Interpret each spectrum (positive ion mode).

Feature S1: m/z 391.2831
strong (>30%): 133.1010 [C10H13+] 145.1009 [C11H13+] 147.1167 [C11H15+] 159.1165 [C12H15+] 199.1479 [C15H19+] 213.1644 [C16H21+] 337.2488 [C24H33O+] 355.2636 [C24H35O2+]
medium (5-30%): 105.0704 [C8H9+] 107.0851 [C8H11+] 119.0865 [C9H11+] 121.0998 [C9H13+] 135.1169 [C10H15+] 157.1018 [C12H13+] 167.1041 171.1174 [C13H15+] 173.1288 175.1494 189.1278 [C13H17O+] 201.1613 [C15H21+] 207.1393 [C13H19O2+] 215.1810 225.1619 227.1409 241.1933 [C18H25+] 245.1494 247.1650 356.2639
Annotation: Ion formula C24H39O4+; adduct and structure open. (p = 1.00). Retention time: 289 s.

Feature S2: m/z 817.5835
strong (>30%): 355.2601 [C24H35O2+] 373.2718 [C24H37O3+]
medium (5-30%): 337.2502 [C24H33O+] 356.2658 374.2753 391.2796 [C24H39O4+]
weak (<5%): 177.0550 177.1248 180.1051 205.1066 245.1480 268.0465 303.1676 357.2712 372.2567 409.1116
Annotation: Ion formula C48H81O10+; adduct and structure open. (p = 1.00). Retention time: 289 s.
Candidates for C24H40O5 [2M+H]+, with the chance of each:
  cholic acid, CC(CCC(=O)O)C1CCC2C3C(O)CC4CC(O)CCC4(C)C3CC(O)C12C (0.30)
  something else (0.70)

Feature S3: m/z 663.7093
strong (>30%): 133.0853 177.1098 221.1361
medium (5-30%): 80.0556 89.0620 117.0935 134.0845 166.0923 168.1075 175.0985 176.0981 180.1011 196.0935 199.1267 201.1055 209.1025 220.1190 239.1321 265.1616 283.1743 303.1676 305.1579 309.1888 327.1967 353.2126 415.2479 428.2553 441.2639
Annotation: No annotation. Retention time: 292 s.

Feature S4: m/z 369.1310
strong (>30%): 145.0282 [C9H5O2+] 177.0552 [C10H9O3+]
medium (5-30%): 117.0333 [C8H5O+] 146.0313 149.0585 [C9H9O2+] 161.0615 178.0567
weak (<5%): 118.0352 134.0396 136.0542 137.0583 [C8H9O2+] 145.0685 150.0606 180.1003 252.0699 253.0877 [C16H13O3+]
Annotation: Putatively curcumin (C21H20O6, [M+H]+): COc1cc(C=CC(=O)CC(=O)C=Cc2ccc(O)c(OC)c2)ccc1O Ambiguous: COc1cc(C=CC(=O)C=C(O)C=Cc2ccc(O)c(OC)c2)ccc1O fits too. Retention time: 297 s.

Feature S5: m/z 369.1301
strong (>30%): 117.0330 [C8H5O+] 145.0273 [C9H5O2+] 177.0532 [C10H9O3+ feruloyl acylium]
medium (5-30%): 89.0384 [C7H5+] 134.0339 146.0312 149.0585 [C9H9O2+ (piece *C=Cc1ccc(O)c(OC)c1)] 178.0563
weak (<5%): 118.0332 135.0441 [C8H7O2+] 137.0568 161.0563 253.0862 [C16H13O3+]
Annotation: Neutral formula C21H20O6 ([M+H]+); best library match curcumin, SMILES COc1cc(C=CC(=O)CC(=O)C=Cc2ccc(O)c(OC)c2)ccc1O. Retention time: 300 s.

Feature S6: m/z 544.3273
strong (>30%): 199.1480 [C15H19+] 209.1317 [C16H17+] 213.1676 227.1451 236.0916 [C12H14NO4+] 319.2399 [C24H31+] 337.2527 [C24H33O+] 490.2955 [C31H40NO4+]
medium (5-30%): 119.0855 [C9H11+] 136.0372 147.1146 154.0508 [C7H8NO3+] 157.1005 [C12H13+] 173.1332 [C13H17+] 185.1342 187.1479 [C14H19+] 192.0648 [C10H10NO3+] 218.0836 223.1465 [C17H19+] 227.1756 237.0947 241.1600 [C17H21O+] 276.1236 [C15H18NO4+] 295.2075 [C21H27O+] 295.2393 [C22H31+] 320.2479 338.2526 [C16H36NO6+] 491.2998
Annotation: Ion C31H46NO7+, likely [M+H]+ of C31H45NO7; structure open. Class: Steroids and steroid derivatives. (p = 0.96). Retention time: 305 s.
Candidates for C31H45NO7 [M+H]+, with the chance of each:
  CC(CCC(=O)Nc1ccc(O)c(C(=O)O)c1)C1CCC2C3C(O)CC4CC(O)CCC4(C)C3CC(O)C12C (in silico) (0.19)
  something else (0.81)

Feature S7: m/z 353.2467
strong (>30%): 105.0709 [C8H9+] 131.0851 [C10H11+] 143.0847 [C11H11+] 145.1017 [C11H13+] 157.1011 [C12H13+] 171.1149 [C13H15+] 183.1176 [C14H15+] 185.1323 [C14H17+] 196.1238 199.1475 [C15H19+] 209.1308 [C16H17+] 235.1476 [C18H19+]
medium (5-30%): 109.0989 130.0780 133.1022 [C10H13+] 135.1172 [C10H15+] 155.0861 [C12H11+] 159.1173 [C12H15+] 169.1011 [C13H13+] 170.1080 193.1018 [C15H13+] 195.1153 [C15H15+] 197.1315 [C15H17+] 210.1386 225.1659 236.1543 253.1558 [C18H21O+] 317.2232 [C24H29+]
Annotation: Ion formula C24H33O2+; adduct and structure open. Class: Steroids and steroid derivatives. Possibly formed in the source. (p = 1.00). Retention time: 308 s.

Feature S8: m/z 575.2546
strong (>30%): 250.1004 [C17H13FN+] 292.1451 440.2178
medium (5-30%): 251.1017 276.1152 293.1494 294.1601 362.1510 380.1603 422.2101 441.2233 442.2262 466.2008
weak (<5%): 238.0989 252.1114 262.0995 277.1217 295.1617 302.1308 318.1610 379.1510 381.1621 398.1723 399.1736 404.2007 423.2118 467.2034 575.2504 [precursor]
Annotation: Formula C33H35FN2O6, ion [M+H]+. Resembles para-Hydroxyatorvastatin (CC(C)c1c(C(=O)Nc2ccc(O)cc2)c(-c2ccccc2)c(-c2ccc(F)cc2)n1CCC(O)CC(O)CC(=O)O) but not peak for peak; possibly an isomer. Ambiguous: ortho-Hydroxyatorvastatin (CC(C)c1c(C(=O)Nc2ccccc2O)c(-c2ccccc2)c(-c2ccc(F)cc2)n1CCC(O)CC(O)CC(=O)O) fits too. Retention time: 317 s.

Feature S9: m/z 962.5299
strong (>30%): 357.2762 [C24H37O2+] 392.3123
medium (5-30%): 339.2669 [C24H35O+] 358.2784 359.2861 375.2838 393.3161 397.2659 490.2838
weak (<5%): 155.0670 291.1676 293.1700 295.1398 303.1686 340.2737 487.2899 491.2843 785.5892
Annotation: Ion formula C48H84NO14S2+; adduct and structure open. This ion alone may not settle the call. (p = 0.93). Retention time: 322 s.

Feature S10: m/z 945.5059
strong (>30%): 357.2776 [C24H37O2+]
medium (5-30%): 358.2816 375.2881
weak (<5%): 339.2692 359.2840 376.2910
Annotation: Ion formula C48H81O14S2+; adduct and structure open. Class: Steroids and steroid derivatives. (p = 0.99). Retention time: 323 s.

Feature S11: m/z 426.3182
strong (>30%): 355.2598 [C24H35O2+]
medium (5-30%): 95.0835 107.0850 [C8H11+] 119.0853 [C9H11+] 133.1007 [C10H13+] 135.1149 [C10H15+] 145.0986 147.1138 159.1171 [C12H15+] 175.1445 193.1198 199.1457 [C15H19+] 201.1612 209.1311 [C16H17+] 213.1615 [C16H21+] 215.1782 [C16H23+] 227.1403 [C16H19O+] 227.1775 [C17H23+] 239.1729 245.1479 247.1683 254.2048 255.2032 259.1673 261.1800 273.1772 356.2639 373.2737 [C24H37O3+]
Annotation: [M+NH4]+ of C24H40O5: cholic acid, CC(CCC(=O)O)C1CCC2C3C(O)CC4CC(O)CCC4(C)C3CC(O)C12C, or an isomer much like it. Class: Steroids and steroid derivatives. (p = 0.96). Retention time: 326 s.
Candidates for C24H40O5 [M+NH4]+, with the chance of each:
  cholic acid, CC(CCC(=O)O)C1CCC2C3C(O)CC4CC(O)CCC4(C)C3CC(O)C12C (0.25)
  Muricholic acid, CC(CCC(=O)O)C1CCC2C3C(O)C(O)C4CC(O)CCC4(C)C3CCC12C (0.10)
  CC(CCC(=O)O)C1C(O)CC2C3C(O)CC4CCCCC4(C)C3CC(O)C21C (0.07)
  CC(CCC(=O)O)C1CC(O)C2C3CCC4CC(O)CCC4(C)C3C(O)CC12C (0.05)
  1,3,12-Trihydroxycholan-24-oic acid, CC(CCC(=O)O)C1CCC2C3CCC4CC(O)CC(O)C4(C)C3CC(O)C12C (0.04)
  something else (0.49)

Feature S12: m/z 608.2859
strong (>30%): 215.1759 229.1553 236.0893 [C12H14NO4+] 243.1712 321.2544 [C24H33+] 339.2652 [C24H35O+] 492.3081
medium (5-30%): 135.1161 [C10H15+] 147.1170 [C11H15+] 149.1283 154.0506 [C7H8NO3+] 161.1302 177.1253 [C12H17O+] 187.1485 [C14H19+] 189.1636 [C14H21+] 191.1432 [C13H19O+] 201.1621 [C15H21+] 211.1503 [C13H23S+] 213.1613 [C16H21+] 225.1629 [C17H21+] 229.1933 [C17H25+] 243.2082 [C18H27+] 276.1226 [C15H18NO4+] 297.2523 309.2506 340.2688 382.2000 493.3098
Annotation: Ion C31H46NO9S+, likely [M+H]+ of C31H45NO9S; structure open. (p = 0.91). Retention time: 330 s.
Candidates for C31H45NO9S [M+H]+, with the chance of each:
  CC(CCC(=O)Nc1ccc(O)c(C(=O)O)c1)C1CCC2C3CCC4CC(OS(=O)(=O)O)CCC4(C)C3CC(O)C12C (in silico) (0.21)
  something else (0.79)

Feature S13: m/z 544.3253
strong (>30%): 159.1158 [C12H15+] 213.1609 227.1421 [C16H19O+] 236.0896 [C12H14NO4+] 319.2405 [C24H31+] 337.2476 490.2893 491.2909
medium (5-30%): 119.0856 [C9H11+] 135.1159 [C10H15+] 145.1008 [C11H13+] 147.1164 [C11H15+] 171.1163 [C13H15+] 185.1305 [C14H17+] 192.0647 [C10H10NO3+] 197.1292 199.1472 [C15H19+] 201.1594 209.1306 [C16H17+] 211.1455 [C16H19+] 218.0784 225.1593 227.1769 [C17H23+] 241.1941 [C18H25+] 276.1186 295.2367 320.2408 [C16H34NO5+] 338.2509
Annotation: Ion C31H46NO7+, likely [M+H]+ of C31H45NO7; structure open. (p = 0.96). Retention time: 340 s.
Candidates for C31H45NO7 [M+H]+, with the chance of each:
  CC(CCC(=O)Nc1ccc(O)c(C(=O)O)c1)C1CCC2C3C(O)CC4CC(O)CCC4(C)C3CC(O)C12C (in silico) (0.19)
  something else (0.81)

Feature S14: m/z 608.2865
strong (>30%): 339.2668 [C24H35O+] 492.3079 493.3093
medium (5-30%): 133.1008 [C10H13+] 135.1171 [C10H15+] 136.0394 [C7H6NO2+] 147.1155 [C11H15+] 149.1333 [C11H17+] 161.1323 [C12H17+] 175.1451 177.1253 [C12H17O+] 201.1620 [C15H21+] 211.1450 215.1771 [C16H23+] 229.1594 229.1954 [C17H25+] 231.1723 [C16H23O+] 236.0904 [C12H14NO4+] 297.2497 321.2555 [C24H33+] 322.2575 330.1665 340.2670 [C20H38NOS+] 494.3094 [C27H44NO7+]
weak (<5%): 187.1461 [C14H19+] 245.1849 290.1432 [C13H24NO4S+] 382.2031
Annotation: Ion C31H46NO9S+, likely [M+H]+ of C31H45NO9S; structure open. (p = 0.92). Retention time: 343 s.
Candidates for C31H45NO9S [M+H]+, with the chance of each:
  CC(CCC(=O)Nc1ccc(O)c(C(=O)O)c1)C1CCC2C3CCC4CC(OS(=O)(=O)O)CCC4(C)C3CC(O)C12C (in silico) (0.21)
  something else (0.79)

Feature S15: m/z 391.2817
strong (>30%): 107.0850 [C8H11+] 119.0848 [C9H11+] 121.1017 [C9H13+] 133.1006 [C10H13+] 145.0998 [C11H13+] 147.1153 [C11H15+] 157.0994 [C12H13+] 159.1139 161.1319 [C12H17+] 185.1289 187.1459 [C14H19+] 199.1463 [C15H19+] 201.1609 213.1626 [C16H21+] 215.1761 247.1663 [C16H23O2+] 309.2538 [C23H33+] 327.2678 [C23H35O+] 355.2590 [C24H35O2+]
medium (5-30%): 105.0697 [C8H9+] 131.0843 [C10H11+] 143.0853 149.1302 173.1312 [C13H17+] 175.1451 189.1611 202.1656 337.2484 [C24H33O+]
Annotation: Putatively 12-Ketolithocholic acid (C24H38O4, [M+H]+): CC(CCC(=O)O)C1CCC2C3CCC4CC(O)CCC4(C)C3CC(=O)C12C No standard was run, so an isomer is possible. Retention time: 343 s.

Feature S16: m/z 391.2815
strong (>30%): 105.0702 [C8H9+] 109.1020 [C8H13+] 119.0863 [C9H11+] 121.1006 [C9H13+] 131.0850 [C10H11+] 133.0999 [C10H13+] 135.1161 [C10H15+] 145.1001 [C11H13+] 147.1167 [C11H15+] 159.1156 [C12H15+] 161.1313 [C12H17+] 173.1306 [C13H17+] 185.1304 [C14H17+] 187.1474 [C14H19+] 199.1468 [C15H19+] 201.1616 [C15H21+] 213.1636 [C16H21+] 215.1770 [C16H23+] 309.2555 [C23H33+] 319.2393 [C24H31+] 327.2666 [C23H35O+] 337.2489 [C24H33O+] 355.2618 [C24H35O2+]
medium (5-30%): 107.0857 [C8H11+] 149.1302 157.1014 [C12H13+] 171.1145 227.1793 [C17H23+]
Annotation: Ion C24H39O4+, likely [M+H]+ of C24H38O4; structure open. (p = 0.77). Retention time: 344 s.
Candidates, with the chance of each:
  CC(CCC(=O)O)C1CCC2C3CC(=O)C4CC(O)CCC4(C)C3CCC12C as [M+H]+ (0.16)
  3beta,7beta-Dihydroxychol-5-en-24-oic Acid, CC(CCC(=O)O)C1CCC2C3C(O)C=C4CC(O)CCC4(C)C3CCC12C as [M+H]+ (0.06)
  Muricholic acid, CC(CCC(=O)O)C1CCC2C3C(O)C(O)C4CC(O)CCC4(C)C3CCC12C as [M+H-H2O]+ (0.04)
  12alpha-hydroxy-3-oxo-5beta-cholan-24-oate, CC(CCC(=O)O)C1CCC2C3CCC4CC(=O)CCC4(C)C3CC(O)C12C as [M+H]+ (0.04)
  something else (0.70)

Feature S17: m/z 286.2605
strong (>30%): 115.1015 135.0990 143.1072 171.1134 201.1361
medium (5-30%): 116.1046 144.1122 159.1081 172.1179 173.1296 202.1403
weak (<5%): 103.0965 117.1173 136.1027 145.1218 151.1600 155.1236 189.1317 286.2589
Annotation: No annotation. Retention time: 351 s.

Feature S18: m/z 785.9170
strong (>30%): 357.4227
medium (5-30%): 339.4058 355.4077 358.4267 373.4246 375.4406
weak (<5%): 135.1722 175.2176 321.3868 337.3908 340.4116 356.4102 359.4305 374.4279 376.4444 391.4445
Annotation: No confident match or formula. Retention time: 352 s.

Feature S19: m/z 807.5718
strong (>30%): 413.2634 [C24H38NaO4+] 414.2639
medium (5-30%): 415.2757 431.2743
weak (<5%): 286.1478 355.2589 373.2676 416.2829 417.2229 432.2835
Annotation: Ion formula C48H80NaO8+; adduct and structure open. (p = 0.96). Retention time: 355 s.
Candidates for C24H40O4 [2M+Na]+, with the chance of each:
  ChenoDeoxyCholic acid, CC(CCC(=O)O)C1CCC2C3C(O)CC4CC(O)CCC4(C)C3CCC12C (0.12)
  Hyodeoxycholic acid, CC(CCC(=O)O)C1CCC2C3CC(O)C4CC(O)CCC4(C)C3CCC12C (0.09)
  CC(CCC(=O)O)C1CCC2C3CCC4CC(O)CCC4(C)C3C(O)CC12C (0.07)
  Isodeoxycholic acid, CC(CCC(=O)O)C1CCC2C3C(O)CC4CCCCC4(C)C3CC(O)C12C (0.03)
  something else (0.69)

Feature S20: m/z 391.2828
strong (>30%): 145.1002 [C11H13+] 149.1313 [C11H17+] 199.1470 [C15H19+] 201.1630 [C15H21+] 213.1620 [C16H21+] 215.1777 [C16H23+] 309.2551 [C23H33+] 355.2611 [C24H35O2+]
medium (5-30%): 95.0855 [C7H11+] 105.0698 [C8H9+] 107.0851 [C8H11+] 109.1008 [C8H13+] 119.0858 [C9H11+] 131.0843 [C10H11+] 133.1002 [C10H13+] 135.1167 [C10H15+] 146.1041 147.1157 [C11H15+] 157.1002 [C12H13+] 159.1159 [C12H15+] 161.1320 [C12H17+] 173.1315 [C13H17+] 185.1315 [C14H17+] 187.1469 [C14H19+] 227.1418 227.1775 [C17H23+] 310.2587 337.2489 [C24H33O+]
Annotation: [M+H]+, C24H38O4, CC(CCC(=O)O)C1CCC2C3CCC4CC(O)CCC4(C)C3CC(=O)C12C, 12-Ketolithocholic acid [level 2]. Retention time: 355 s.

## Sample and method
The study covers: Homo sapiens, Bacteria
Mass spectrometer: Orbitrap Fusion
Preparation in this study: Fecal samples; TMT MS3 quantitative proteomics on Orbitrap Fusion; metabolomics by LC-MS/MS on Bruker Maxis qTOF.
Title: UC Severity Multiomics MSV000082094
Keywords: Ulcerative Colitis, Metaproteomics, Quantitative Proteomics
